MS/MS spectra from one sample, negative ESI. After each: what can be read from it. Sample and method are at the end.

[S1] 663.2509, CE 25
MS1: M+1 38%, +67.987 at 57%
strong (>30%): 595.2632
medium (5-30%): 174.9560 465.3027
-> No annotation. Eluted at 226 s.

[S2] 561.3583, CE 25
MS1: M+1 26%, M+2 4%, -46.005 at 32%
strong (>30%): 277.1225
medium (5-30%): 130.0323 [C5H8NOS-] 146.0816 [C6H12NO3-] 217.1189 [C9H17N2O4-] 255.2321 [C16H31O2-] 259.1117
-> Ion formula C28H53N2O7S-; adduct and structure open. Eluted at 208 s.

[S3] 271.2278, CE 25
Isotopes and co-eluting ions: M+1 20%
strong (>30%): 271.2272 [C16H31O3- (precursor)]
medium (5-30%): 225.2212 [C15H29O- (CH2O2 lost)]
weak (<5%): 253.1797
-> Ion formula C16H31O3-; adduct and structure open. Likely class: Fatty Acyls. Eluted at 310 s.

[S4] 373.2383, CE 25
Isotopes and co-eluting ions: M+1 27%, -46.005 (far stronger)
strong (>30%): 283.2433 [C21H31- (C2H2O4 lost)] 327.2327 [C22H31O2- (CH2O2 lost)]
medium (5-30%): 229.1942 281.2679 327.2736
-> Ion formula C23H33O4-; adduct and structure open. Likely class: Fatty Acyls. Eluted at 167 s.

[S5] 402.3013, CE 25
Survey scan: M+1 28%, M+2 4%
strong (>30%): 164.0709 [C9H10NO2-] 402.3012 [C25H40NO3- (precursor)]
medium (5-30%): 147.0443 [C9H7O2-] 254.2486 [C16H32NO- (C9H8O2 lost)]
weak (<5%): 91.0543 [C7H7-] 266.2497 [C17H32NO- (C8H8O2 lost)]
-> Ion formula C25H40NO3-; adduct and structure open. Likely class: Carboxylic acids and derivatives. Eluted at 205 s.

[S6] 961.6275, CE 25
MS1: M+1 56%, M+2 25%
strong (>30%): 283.2641 [C18H35O2-] 480.3095 [C23H47NO7P-]
medium (5-30%): 196.0375 [C5H11NO5P-]
-> Ion formula C46H95N2O14P2-; adduct and structure open. Likely class: Glycerophospholipids. Eluted at 173 s.

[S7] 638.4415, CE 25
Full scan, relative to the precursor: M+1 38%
strong (>30%): 353.3424 [C23H45O2-] 578.4179 [C30H61NO7P- (C2H4O2 lost)]
medium (5-30%): 84.9511 116.9490 231.2087 332.1112 [C10H23NO9P-]
-> LPC 23:0, C31H64NO7P, [M+HCOO]-; lysophosphatidylcholine by its class-specific fragments. Branching and the place of the chain on the backbone are not determined. Eluted at 375 s.

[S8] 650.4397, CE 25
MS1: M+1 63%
strong (>30%): 301.2185 365.3418 [C24H45O2-] 590.4185 [C31H61NO7P- (C2H4O2 lost)]
medium (5-30%): 105.8754 122.9254 285.9320
-> LPC 24:1, C32H64NO7P, [M+HCOO]-; lysophosphatidylcholine by its class-specific fragments. Eluted at 335 s.

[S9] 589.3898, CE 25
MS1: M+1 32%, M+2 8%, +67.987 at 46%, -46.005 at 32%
strong (>30%): 277.1224
medium (5-30%): 146.0813 [C6H12NO3-] 217.1190 [C9H17N2O4-] 259.1121 283.2632 [C18H35O2-]
weak (<5%): 227.1976 277.0875 342.2847
-> Ion formula C30H57N2O7S-; adduct and structure open. Likely class: Fatty Acyls. Eluted at 301 s.

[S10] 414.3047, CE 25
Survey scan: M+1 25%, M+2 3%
strong (>30%): 414.3045 [C23H44NO3S- (precursor)]
medium (5-30%): 148.0428 [C5H10NO2S-] 366.3011 [C22H40NO3- (CH4S lost)]
weak (<5%): 308.2960 [C20H38NO- (C3H6O2S lost)] 322.3115 [C21H40NO- (C2H4O2S lost)] 370.3134
-> N-Stearoyl Methionine, CCCCCCCCCCCCCCCCCC(=O)NC(CCSC)C(=O)O or a close isomer (C23H45NO3S, [M-H]-). Likely class: Carboxylic acids and derivatives. Eluted at 255 s.
Possible structures for C23H45NO3S [M-H]- (probability): 0.90 N-Stearoyl Methionine, CCCCCCCCCCCCCCCCCC(=O)NC(CCSC)C(=O)O; 0.10 not listed

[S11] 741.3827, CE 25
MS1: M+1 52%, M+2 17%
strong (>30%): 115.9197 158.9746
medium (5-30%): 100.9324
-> No annotation. Eluted at 319 s.

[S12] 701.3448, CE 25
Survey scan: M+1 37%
strong (>30%): 612.3598 [C36H45FN6O2-•] 656.3441 [C38H47FN5O2S- (CFN lost)] 701.3433 [C39H47F2N6O2S- (precursor)]
medium (5-30%): 113.0841 [C4H9N4-] 114.8457 226.0583 [C5H10F2N5OS-] 301.2123 [C16H30FN2S-] 301.2457 [C17H31F2N2-] 602.6543
-> Formula only (level 4): C39H48F2N6O2S, [M-H]-. Eluted at 257 s.

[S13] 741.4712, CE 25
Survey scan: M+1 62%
strong (>30%): 249.1858 [C16H25O2-] 281.2487 [C18H33O2-] 741.4711 [C40H70O10P- (precursor)]
medium (5-30%): 77.0373 301.2045 301.2433 422.6874 489.0791 601.5447 605.4029
-> Likely formula C40H71O10P ([M-H]-, ion C40H70O10P-). Likely class: Glycerophospholipids. Eluted at 356 s.

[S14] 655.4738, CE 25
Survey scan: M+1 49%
strong (>30%): 283.2432 [C21H31-] 327.2330 [C22H31O2-]
medium (5-30%): 229.1956 [C17H25-]
-> Ion formula C44H63O4-; adduct and structure open. Likely class: Fatty Acyls. Eluted at 168 s.

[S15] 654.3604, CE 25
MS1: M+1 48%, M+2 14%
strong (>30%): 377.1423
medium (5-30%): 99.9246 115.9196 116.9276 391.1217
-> Formula C34H47F2N7O4 ([M-H]-), rings plus double bonds: 14. No structure assigned. Eluted at 158 s.

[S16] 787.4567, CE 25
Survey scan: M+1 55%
strong (>30%): 249.1859 [C16H25O2-] 327.2328 [C22H31O2-] 787.4505 [C44H68O10P- (precursor)]
medium (5-30%): 279.2331 [C18H31O2-] 283.2430 [C21H31-] 301.2345 389.3176 [C22H46O3P-] 515.1593
weak (<5%): 154.0722 168.0394 249.7932 767.6670
-> Likely formula C44H69O10P ([M-H]-, ion C44H68O10P-). Likely class: Glycerophospholipids. Eluted at 257 s.

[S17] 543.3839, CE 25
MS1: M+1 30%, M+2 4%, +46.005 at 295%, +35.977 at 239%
strong (>30%): 277.1225 283.2639 [C18H35O2-]
medium (5-30%): 128.0711 [C6H10NO2-] 130.0321 146.0813 [C6H12NO3-] 217.1189 [C9H17N2O4-] 259.1117
weak (<5%): 282.2808 [C18H36NO-] 353.3183 413.3210 [C23H45N2O2S- (C6H10O3 lost)]
-> Ion formula C29H55N2O5S-; adduct and structure open. Eluted at 308 s.

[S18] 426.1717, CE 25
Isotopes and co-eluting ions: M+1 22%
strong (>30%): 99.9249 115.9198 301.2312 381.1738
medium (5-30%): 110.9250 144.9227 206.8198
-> No annotation. Eluted at 307 s.

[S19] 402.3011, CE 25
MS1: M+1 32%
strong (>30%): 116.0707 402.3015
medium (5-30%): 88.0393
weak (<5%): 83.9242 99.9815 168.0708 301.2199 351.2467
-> Unassigned. Eluted at 167 s.

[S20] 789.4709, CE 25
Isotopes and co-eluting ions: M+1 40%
strong (>30%): 251.2007 [C16H27O2-] 301.2085 301.2448 327.2329 [C22H31O2-] 789.4760 [C44H70O10P- (precursor)]
medium (5-30%): 82.0788 110.9402 274.8183 519.1497 744.8560
-> Likely formula C44H71O10P ([M-H]-, ion C44H70O10P-). Likely class: Glycerophospholipids. Eluted at 291 s.

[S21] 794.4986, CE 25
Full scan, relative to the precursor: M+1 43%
strong (>30%): 255.2327 [C16H31O2-] 297.2220 [C21H29O-] 341.2115 [C22H29O3-]
medium (5-30%): 140.0107 [C2H7NO4P-] 151.1122 [C10H15O-] 196.0372 [C5H11NO5P-] 243.1752 [C17H23O-] 255.2024 301.2216 303.2323 [C20H31O2-] 327.2327 [C22H31O2-] 452.2795 [C28H38NO4-] 776.4879 [C43H71NO9P- (H2O lost)]
weak (<5%): 221.0767 279.2332 [C18H31O2-] 283.2710
-> [M-H]- of PE 38:6;O2, C43H74NO10P. Eluted at 359 s.

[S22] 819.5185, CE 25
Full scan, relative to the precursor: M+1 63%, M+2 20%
strong (>30%): 279.2328 [C18H31O2-] 329.2485 [C22H33O2-] 819.5178 [C46H76O10P- (precursor)]
weak (<5%): 285.2596
-> [M-H]- of PG 18:2_22:5, C46H77O10P (rule-based lipid annotation). Eluted at 380 s.

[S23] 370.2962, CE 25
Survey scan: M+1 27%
strong (>30%): 340.2854 [C20H38NO3- (CH2O lost)] 370.2961 [C21H40NO4- (precursor)]
medium (5-30%): 104.0342 294.2792 [C19H36NO- (C2H4O3 lost)] 308.2959 [C20H38NO- (CH2O3 lost)] 322.2751 [C20H36NO2- (CH4O2 lost)]
weak (<5%): 265.2544 [C18H33O- (C3H7NO3 lost)]
-> Ion formula C21H40NO4-; adduct and structure open. Likely class: Carboxylic acids and derivatives. Eluted at 187 s.

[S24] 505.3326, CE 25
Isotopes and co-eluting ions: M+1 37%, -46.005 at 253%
strong (>30%): 459.3278 [C32H43O2- (CH2O2 lost)]
weak (<5%): 112.9264 131.9961 168.0576 505.3331 [C33H45O4- (precursor)]
-> Ion formula C33H45O4-; adduct and structure open. Eluted at 334 s.

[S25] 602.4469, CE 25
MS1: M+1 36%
strong (>30%): 350.2370 [C17H36NO4S-] 602.4463 [C33H64NO6S- (precursor)]
medium (5-30%): 336.2210 [C16H34NO4S-]
-> Likely formula C33H65NO6S ([M-H]-, ion C33H64NO6S-). Likely class: Fatty Acyls. Eluted at 357 s.

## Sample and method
Organism or sample type: Mus musculus
Mass spectrometer: Thermo Q Exactive Plus Orbitrap
Preparation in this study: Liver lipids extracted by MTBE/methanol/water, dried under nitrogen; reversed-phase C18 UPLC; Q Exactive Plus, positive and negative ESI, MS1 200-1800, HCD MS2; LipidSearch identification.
Genotype: wild type
Time: 3 h NAC
Material: liver
Method: negative mode, reversed phase C18
Treatment: 24 h fasting then N-acetylcysteine
Title: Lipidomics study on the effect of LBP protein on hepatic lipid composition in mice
